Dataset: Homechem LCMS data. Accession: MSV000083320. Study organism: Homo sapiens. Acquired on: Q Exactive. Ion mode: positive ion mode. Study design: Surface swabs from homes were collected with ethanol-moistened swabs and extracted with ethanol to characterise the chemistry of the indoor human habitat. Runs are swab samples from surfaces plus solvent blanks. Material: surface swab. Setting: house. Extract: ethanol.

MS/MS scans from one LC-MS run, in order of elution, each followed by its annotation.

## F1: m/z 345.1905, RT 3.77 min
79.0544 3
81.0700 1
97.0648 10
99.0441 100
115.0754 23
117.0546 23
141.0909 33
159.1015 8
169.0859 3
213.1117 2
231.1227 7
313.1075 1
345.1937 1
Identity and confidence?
Tentative composition C17H29O7+. Confidence 0.69.
Fragment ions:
  97.0648 C6H9O+
  99.0441 C5H7O2+
  115.0754 C6H11O2+
  117.0546 C5H9O3+
  141.0909 C8H13O2+
  159.1015 C8H15O3+
  231.1227 C11H19O5+
  345.1937 C17H29O7+ precursor

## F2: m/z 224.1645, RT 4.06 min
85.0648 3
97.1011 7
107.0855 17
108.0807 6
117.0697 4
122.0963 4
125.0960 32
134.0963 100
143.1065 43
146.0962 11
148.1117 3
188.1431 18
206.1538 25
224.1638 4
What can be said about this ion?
The ion is C13H22NO2+. Confidence 1.00.
Fragment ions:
  97.1011 C7H13+
  107.0855 C8H11+
  108.0807 C7H10N+
  122.0963 C8H12N+
  125.0960 C8H13O+ loss of C5H9NO
  134.0963 C9H12N+ loss of C4H10O2
  143.1065 C8H15O2+ loss of C5H7N
  146.0962 C10H12N+ loss of C3H10O2
  188.1431 C13H18N+ loss of 2 H2O
  206.1538 C13H20NO+ loss of H2O
  224.1638 C13H22NO2+ precursor

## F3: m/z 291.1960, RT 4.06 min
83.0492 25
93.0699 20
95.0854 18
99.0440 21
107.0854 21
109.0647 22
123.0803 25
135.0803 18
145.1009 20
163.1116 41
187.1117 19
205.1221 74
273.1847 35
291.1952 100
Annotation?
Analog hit: Normethandrone | CC1(O)CCC2C3CCC4=CC(=O)CCC4C3CCC21C | [M+H]+ | delta +1.9793 | +O -CH2. That gives C18H26O3 ([M+H]+). The formula is firmer than the structure.
Fragment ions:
  83.0492 C5H7O+
  93.0699 C7H9+
  95.0854 C7H11+
  107.0854 C8H11+
  109.0647 C7H9O+
  123.0803 C8H11O+
  135.0803 C9H11O+
  145.1009 C11H13+
  163.1116 C11H15O+
  187.1117 C13H15O+
  273.1847 C18H25O2+ loss of H2O
  291.1952 C18H27O3+ precursor

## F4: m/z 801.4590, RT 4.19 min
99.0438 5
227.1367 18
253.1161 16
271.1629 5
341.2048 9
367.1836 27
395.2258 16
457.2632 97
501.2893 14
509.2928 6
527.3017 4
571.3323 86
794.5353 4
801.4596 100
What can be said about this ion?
No annotation.

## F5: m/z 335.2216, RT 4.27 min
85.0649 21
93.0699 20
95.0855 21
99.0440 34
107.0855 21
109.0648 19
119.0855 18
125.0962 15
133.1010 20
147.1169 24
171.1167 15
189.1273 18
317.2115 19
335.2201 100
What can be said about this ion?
Level 3: related to the [M+H]+ ion of Corticosterone, CC12CCC(=O)C=C1CCC1C2C(O)CC2(C)C(C(=O)CO)CCC12, with -C (-12.0000 Da). Formula C20H30O4, [M+H]+. The link is tentative.
Fragment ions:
  85.0649 C5H9O+
  93.0699 C7H9+
  95.0855 C7H11+
  107.0855 C8H11+
  109.0648 C7H9O+
  119.0855 C9H11+
  133.1010 C10H13+
  147.1169 C11H15+
  171.1167 C13H15+
  189.1273 C13H17O+
  335.2201 C20H31O4+ precursor

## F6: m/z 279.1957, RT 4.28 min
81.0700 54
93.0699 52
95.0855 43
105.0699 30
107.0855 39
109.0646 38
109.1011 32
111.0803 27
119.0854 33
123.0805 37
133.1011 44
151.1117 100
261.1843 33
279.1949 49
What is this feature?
Level 3: related to the [M+H]+ ion of 6-Oxocativic acid, CC1=CC(=O)C2C(C)(C)CCCC2(C)C1CCC(C)CC(=O)O, with -C3H6 (-42.0470 Da). So [M+H]+ of C17H26O3. The link is tentative.
Fragment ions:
  81.0700 C6H9+
  93.0699 C7H9+
  95.0855 C7H11+
  105.0699 C8H9+
  107.0855 C8H11+
  109.0646 C7H9O+
  109.1011 C8H13+
  119.0854 C9H11+
  123.0805 C8H11O+
  133.1011 C10H13+
  151.1117 C10H15O+
  261.1843 C17H25O2+ loss of H2O
  279.1949 C17H27O3+ precursor

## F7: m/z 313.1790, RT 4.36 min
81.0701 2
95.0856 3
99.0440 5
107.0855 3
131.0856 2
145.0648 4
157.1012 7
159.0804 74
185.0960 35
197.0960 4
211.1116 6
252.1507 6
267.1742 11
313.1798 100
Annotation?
The ion is C20H25O3+. Class: Prenol lipids. Confidence 1.00.
Fragment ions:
  95.0856 C7H11+
  99.0440 C5H7O2+
  145.0648 C10H9O+
  157.1012 C12H13+
  159.0804 C11H11O+
  185.0960 C13H13O+
  197.0960 C14H13O+
  211.1116 C15H15O+
  267.1742 C19H23O+ loss of CH2O2
  313.1798 C20H25O3+ precursor

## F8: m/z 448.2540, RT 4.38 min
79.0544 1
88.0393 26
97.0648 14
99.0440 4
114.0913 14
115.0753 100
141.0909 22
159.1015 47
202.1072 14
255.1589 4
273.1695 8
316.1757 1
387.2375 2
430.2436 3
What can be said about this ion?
The ion is best explained as C21H38NO9+.
Fragment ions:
  88.0393 C3H6NO2+
  97.0648 C6H9O+
  99.0440 C5H7O2+
  114.0913 C6H12NO+
  115.0753 C6H11O2+
  141.0909 C8H13O2+
  159.1015 C8H15O3+
  202.1072 C9H16NO4+
  273.1695 C14H25O5+

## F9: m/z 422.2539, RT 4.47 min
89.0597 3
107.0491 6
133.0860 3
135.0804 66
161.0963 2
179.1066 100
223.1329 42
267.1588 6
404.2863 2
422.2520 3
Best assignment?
C23H36NO6+; most likely C23H32O6 as [M+NH4]+. No structure assigned. Class: Benzene and substituted derivatives. Confidence 0.99.
Structure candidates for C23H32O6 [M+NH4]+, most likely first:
  0.18 CC(C)(c1ccc(OCCOCCO)cc1)c1ccc(OCCOCCO)cc1
  0.18 CC(C)(c1ccc(OCCO)cc1)c1ccc(OCCOCCOCCO)cc1 (in silico)
  0.64 other
Fragment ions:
  107.0491 C7H7O+
  135.0804 C9H11O+
  179.1066 C11H15O2+
  223.1329 C13H19O3+
  267.1588 C15H23O4+
  422.2520 C23H36NO6+ precursor

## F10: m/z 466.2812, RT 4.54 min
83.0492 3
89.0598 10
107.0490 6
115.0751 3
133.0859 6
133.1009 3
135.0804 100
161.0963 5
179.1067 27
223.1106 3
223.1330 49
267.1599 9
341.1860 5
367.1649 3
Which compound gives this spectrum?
C25H40NO7+; most likely C25H36O7 as [M+NH4]+. No structure assigned. Class: Benzene and substituted derivatives. Confidence 0.96.
Structure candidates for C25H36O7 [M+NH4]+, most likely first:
  0.21 CC(C)(c1ccc(OCCOCCO)cc1)c1ccc(OCCOCCOCCO)cc1 (in silico)
  0.79 other
Fragment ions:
  107.0490 C7H7O+
  135.0804 C9H11O+
  161.0963 C11H13O+
  179.1067 C11H15O2+
  223.1330 C13H19O3+
  267.1599 C15H23O4+

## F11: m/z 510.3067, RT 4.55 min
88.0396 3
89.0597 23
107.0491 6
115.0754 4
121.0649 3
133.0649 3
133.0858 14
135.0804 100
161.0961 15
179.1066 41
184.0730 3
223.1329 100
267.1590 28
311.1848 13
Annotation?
C27H44NO8+; most likely C27H40O8 as [M+NH4]+. No structure assigned. Class: Benzene and substituted derivatives. Confidence 0.98.
Structure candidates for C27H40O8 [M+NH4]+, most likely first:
  0.25 CC(C)(c1ccc(OCCOCCOCCO)cc1)c1ccc(OCCOCCOCCO)cc1
  0.08 CC(C)(c1ccc(OCCOCCO)cc1)c1ccc(OCCOCCOCCOCCO)cc1 (in silico)
  0.04 CCC(c1ccc(OCCOCCOCCO)cc1)c1ccc(OCCOCCOCCO)cc1
  0.63 other
Fragment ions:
  107.0491 C7H7O+
  115.0754 C6H11O2+
  135.0804 C9H11O+
  161.0961 C11H13O+
  179.1066 C11H15O2+
  223.1329 C13H19O3+
  267.1590 C15H23O4+
  311.1848 C17H27O5+

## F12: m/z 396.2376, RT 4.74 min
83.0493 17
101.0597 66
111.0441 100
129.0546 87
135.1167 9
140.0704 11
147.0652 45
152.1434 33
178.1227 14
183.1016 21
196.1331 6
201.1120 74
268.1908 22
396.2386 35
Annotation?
Level 4: C21H34NO6+.
Fragment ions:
  83.0493 C5H7O+
  101.0597 C5H9O2+
  111.0441 C6H7O2+
  129.0546 C6H9O3+
  135.1167 C10H15+
  140.0704 C7H10NO2+
  147.0652 C6H11O4+
  152.1434 C10H18N+
  178.1227 C11H16NO+
  183.1016 C10H15O3+
  196.1331 C11H18NO2+
  201.1120 C10H17O4+
  268.1908 C15H26NO3+
  396.2386 C21H34NO6+ precursor

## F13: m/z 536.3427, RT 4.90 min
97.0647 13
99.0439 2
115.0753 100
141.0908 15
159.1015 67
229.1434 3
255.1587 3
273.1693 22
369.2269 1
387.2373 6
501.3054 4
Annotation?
C26H50NO10+; most likely C26H46O10 as [M+NH4]+. No structure assigned. Class: Fatty Acyls. Confidence 0.98.
Structure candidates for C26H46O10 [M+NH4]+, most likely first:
  0.44 O=C(CCCCCO)OCCCCCC(=O)OCCOC(=O)CCCCCOC(=O)CCCCCO
  0.04 O=C(CCCCCO)OCCCCCC(=O)OCCCCCC(=O)OCCOC(=O)CCCCCO (in silico)
  0.52 other
Fragment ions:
  97.0647 C6H9O+
  115.0753 C6H11O2+
  141.0908 C8H13O2+
  159.1015 C8H15O3+
  273.1693 C14H25O5+
  387.2373 C20H35O7+
  501.3054 C26H45O9+ loss of H2O + NH3

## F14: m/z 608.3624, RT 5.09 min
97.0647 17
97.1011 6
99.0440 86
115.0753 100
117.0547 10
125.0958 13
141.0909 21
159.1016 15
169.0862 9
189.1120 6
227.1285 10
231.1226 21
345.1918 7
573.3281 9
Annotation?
C29H54NO12+; most likely C29H50O12 as [M+NH4]+. No structure assigned. Confidence 0.90.
Fragment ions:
  97.0647 C6H9O+
  97.1011 C7H13+
  99.0440 C5H7O2+
  115.0753 C6H11O2+
  117.0547 C5H9O3+
  125.0958 C8H13O+
  141.0909 C8H13O2+
  159.1016 C8H15O3+
  169.0862 C9H13O3+
  189.1120 C9H17O4+
  227.1285 C12H19O4+
  231.1226 C11H19O5+
  345.1918 C17H29O7+
  573.3281 C29H49O11+ loss of H2O + NH3

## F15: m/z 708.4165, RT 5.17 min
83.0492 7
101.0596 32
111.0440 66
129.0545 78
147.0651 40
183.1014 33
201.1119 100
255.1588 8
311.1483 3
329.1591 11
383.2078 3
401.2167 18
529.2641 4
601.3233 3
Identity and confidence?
C34H62NO14+; most likely C34H58O14 as [M+NH4]+. No structure assigned. Confidence 0.91.
Structure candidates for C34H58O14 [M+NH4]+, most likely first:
  0.14 O=C(CCCCC(=O)OCCCCOC(=O)CCCCC(=O)OCCCCOC(=O)CCCCC(=O)OCCCCO)OCCCCO (in silico)
  0.86 other
Fragment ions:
  83.0492 C5H7O+
  101.0596 C5H9O2+
  111.0440 C6H7O2+
  129.0545 C6H9O3+
  147.0651 C6H11O4+
  183.1014 C10H15O3+
  201.1119 C10H17O4+
  255.1588 C14H23O4+
  329.1591 C16H25O7+
  401.2167 C20H33O8+

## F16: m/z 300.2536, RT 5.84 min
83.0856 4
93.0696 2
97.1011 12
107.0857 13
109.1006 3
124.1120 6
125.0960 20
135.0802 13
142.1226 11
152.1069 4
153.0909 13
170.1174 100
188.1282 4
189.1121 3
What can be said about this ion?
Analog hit: Dibutyl nonanedioate | CCCCOC(=O)CCCCCCCC(=O)OCCCC | [M+H]+ | delta -0.9840 | +HN -O. That gives C17H33NO3 ([M+H]+). The formula is firmer than the structure.
Fragment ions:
  83.0856 C6H11+
  93.0696 C7H9+
  97.1011 C7H13+
  107.0857 C8H11+
  109.1006 C8H13+
  124.1120 C8H14N+
  125.0960 C8H13O+
  135.0802 C9H11O+
  142.1226 C8H16NO+
  152.1069 C9H14NO+
  153.0909 C9H13O2+
  170.1174 C9H16NO2+

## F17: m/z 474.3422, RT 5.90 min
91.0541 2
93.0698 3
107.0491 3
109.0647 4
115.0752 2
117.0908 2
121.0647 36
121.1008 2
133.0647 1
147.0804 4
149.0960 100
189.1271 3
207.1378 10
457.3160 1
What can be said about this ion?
Level 4: C25H48NO7+.
Fragment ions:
  109.0647 C7H9O+
  121.0647 C8H9O+
  147.0804 C10H11O+
  149.0960 C10H13O+
  207.1378 C13H19O2+

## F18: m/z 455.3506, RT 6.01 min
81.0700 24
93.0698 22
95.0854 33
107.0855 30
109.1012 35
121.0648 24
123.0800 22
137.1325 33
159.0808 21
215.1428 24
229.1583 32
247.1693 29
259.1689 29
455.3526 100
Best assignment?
The ion is C30H47O3+. Class: Prenol lipids. Confidence 0.99.
Fragment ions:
  81.0700 C6H9+
  93.0698 C7H9+
  95.0854 C7H11+
  107.0855 C8H11+
  109.1012 C8H13+
  121.0648 C8H9O+
  123.0800 C8H11O+
  137.1325 C10H17+
  159.0808 C11H11O+
  215.1428 C15H19O+
  229.1583 C16H21O+
  247.1693 C16H23O2+
  259.1689 C17H23O2+
  455.3526 C30H47O3+ precursor

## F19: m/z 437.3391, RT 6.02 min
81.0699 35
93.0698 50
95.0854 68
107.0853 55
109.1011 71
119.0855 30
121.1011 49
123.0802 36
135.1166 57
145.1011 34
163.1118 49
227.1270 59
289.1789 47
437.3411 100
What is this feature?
The ion is C30H45O2+. Confidence 1.00.
Fragment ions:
  81.0699 C6H9+
  93.0698 C7H9+
  95.0854 C7H11+
  107.0853 C8H11+
  109.1011 C8H13+
  119.0855 C9H11+
  121.1011 C9H13+
  123.0802 C8H11O+
  135.1166 C10H15+
  145.1011 C11H13+
  163.1118 C11H15O+
  437.3411 C30H45O2+ precursor

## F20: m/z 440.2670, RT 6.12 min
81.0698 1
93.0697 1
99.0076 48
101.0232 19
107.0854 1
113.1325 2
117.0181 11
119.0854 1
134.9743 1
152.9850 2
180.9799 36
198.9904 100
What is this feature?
[M+NH4]+ of C20H38O7S. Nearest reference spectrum Docusate, CCCCC(CC)COC(=O)CC(C(=O)OCC(CC)CCCC)S(=O)(=O)O; the fit is partial, so an isomer is as likely. Belongs to Lipids and lipid-like molecules > Fatty Acyls.
Fragment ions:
  99.0076 C4H3O3+
  101.0232 C4H5O3+
  117.0181 C4H5O4+
  152.9850 C3H5O5S+
  180.9799 C4H5O6S+
  198.9904 C4H7O7S+

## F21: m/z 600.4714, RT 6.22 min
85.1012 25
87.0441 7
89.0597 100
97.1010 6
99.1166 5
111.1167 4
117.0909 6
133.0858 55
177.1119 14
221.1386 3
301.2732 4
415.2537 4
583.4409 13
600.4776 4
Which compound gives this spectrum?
[M+NH4]+ of C30H62O10. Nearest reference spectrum Polidocanol, CCCCCCCCCCCCOCCOCCOCCOCCOCCOCCOCCOCCOCCO; the fit is partial, so an isomer is as likely. Chain, branch and double-bond positions are not determined.
Fragment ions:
  85.1012 C6H13+
  87.0441 C4H7O2+
  89.0597 C4H9O2+
  97.1010 C7H13+
  99.1166 C7H15+
  111.1167 C8H15+
  117.0909 C6H13O2+
  133.0858 C6H13O3+
  177.1119 C8H17O4+
  221.1386 C10H21O5+
  301.2732 C18H37O3+
  415.2537 C18H39O10+
  583.4409 C30H63O10+ loss of NH3

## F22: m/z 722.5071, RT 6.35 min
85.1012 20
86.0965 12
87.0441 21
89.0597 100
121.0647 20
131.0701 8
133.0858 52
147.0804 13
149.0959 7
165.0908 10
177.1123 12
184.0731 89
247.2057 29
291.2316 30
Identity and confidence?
The ion is best explained as C41H73NO7P+.
Fragment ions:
  85.1012 C6H13+
  86.0965 C5H12N+
  87.0441 C4H7O2+
  121.0647 C8H9O+
  131.0701 C6H11O3+
  147.0804 C10H11O+
  149.0959 C10H13O+
  165.0908 C10H13O2+
  184.0731 C5H15NO4P+
  247.2057 C17H27O+
  291.2316 C19H31O2+

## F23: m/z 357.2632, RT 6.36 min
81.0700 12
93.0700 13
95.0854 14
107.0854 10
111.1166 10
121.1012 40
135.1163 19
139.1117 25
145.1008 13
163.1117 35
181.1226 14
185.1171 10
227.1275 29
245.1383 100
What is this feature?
C20H37O5+; most likely C20H36O5 as [M+H]+. No structure assigned. Confidence 0.97.
Fragment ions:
  81.0700 C6H9+
  93.0700 C7H9+
  95.0854 C7H11+
  107.0854 C8H11+
  111.1166 C8H15+
  121.1012 C9H13+
  135.1163 C10H15+
  139.1117 C9H15O+
  145.1008 C11H13+
  163.1117 C11H15O+
  181.1226 C11H17O2+
  185.1171 C10H17O3+
  227.1275 C12H19O4+
  245.1383 C12H21O5+

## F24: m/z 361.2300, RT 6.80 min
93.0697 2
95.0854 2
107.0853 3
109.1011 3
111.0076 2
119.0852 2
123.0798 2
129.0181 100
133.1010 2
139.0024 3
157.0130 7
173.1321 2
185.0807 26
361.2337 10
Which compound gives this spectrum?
Not annotated.

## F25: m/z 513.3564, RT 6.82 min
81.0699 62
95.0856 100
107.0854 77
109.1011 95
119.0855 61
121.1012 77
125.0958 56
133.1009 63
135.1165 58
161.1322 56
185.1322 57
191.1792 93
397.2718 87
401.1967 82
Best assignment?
C30H50NaO5+; most likely C30H50O5 as [M+Na]+. No structure assigned. Confidence 0.94.
Fragment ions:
  81.0699 C6H9+
  95.0856 C7H11+
  107.0854 C8H11+
  109.1011 C8H13+
  119.0855 C9H11+
  121.1012 C9H13+
  125.0958 C8H13O+
  133.1009 C10H13+
  135.1165 C10H15+
  161.1322 C12H17+
  185.1322 C14H17+
  191.1792 C14H23+
  397.2718 C24H38NaO3+

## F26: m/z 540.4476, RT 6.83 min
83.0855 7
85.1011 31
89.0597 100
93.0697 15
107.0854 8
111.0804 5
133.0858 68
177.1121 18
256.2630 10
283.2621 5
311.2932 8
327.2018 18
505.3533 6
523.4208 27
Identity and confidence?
C28H62NO8+; most likely C28H58O8 as [M+NH4]+. No structure assigned. Class: Organooxygen compounds. Confidence 0.94.
Structure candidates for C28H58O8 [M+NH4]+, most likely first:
  0.52 CCCCCCCCCCCCCCOCCOCCOCCOCCOCCOCCOCCO
  0.48 other
Fragment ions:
  83.0855 C6H11+
  85.1011 C6H13+
  93.0697 C7H9+
  107.0854 C8H11+
  111.0804 C7H11O+
  256.2630 C16H34NO+
  283.2621 C18H35O2+
  327.2018 C14H31O8+
  523.4208 C28H59O8+ loss of NH3

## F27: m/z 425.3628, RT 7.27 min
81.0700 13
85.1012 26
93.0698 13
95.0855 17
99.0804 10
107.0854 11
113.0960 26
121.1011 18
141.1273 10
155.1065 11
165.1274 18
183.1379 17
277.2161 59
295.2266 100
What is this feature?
Formula C26H48O4 ([M+H]+), rings plus double bonds: 3. No structure assigned.
Fragment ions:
  81.0700 C6H9+
  85.1012 C6H13+
  93.0698 C7H9+
  95.0855 C7H11+
  99.0804 C6H11O+
  107.0854 C8H11+
  113.0960 C7H13O+
  121.1011 C9H13+
  141.1273 C9H17O+
  155.1065 C9H15O2+
  165.1274 C11H17O+
  183.1379 C11H19O2+
  295.2266 C18H31O3+

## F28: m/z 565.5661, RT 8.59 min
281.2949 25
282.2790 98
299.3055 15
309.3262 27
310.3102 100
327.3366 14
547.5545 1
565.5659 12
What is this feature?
The ion is C36H73N2O2+. Confidence 1.00.
Fragment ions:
  281.2949 C18H37N2+
  282.2790 C18H36NO+
  299.3055 C18H39N2O+
  309.3262 C20H41N2+
  310.3102 C20H40NO+
  327.3366 C20H43N2O+
  565.5659 C36H73N2O2+ precursor
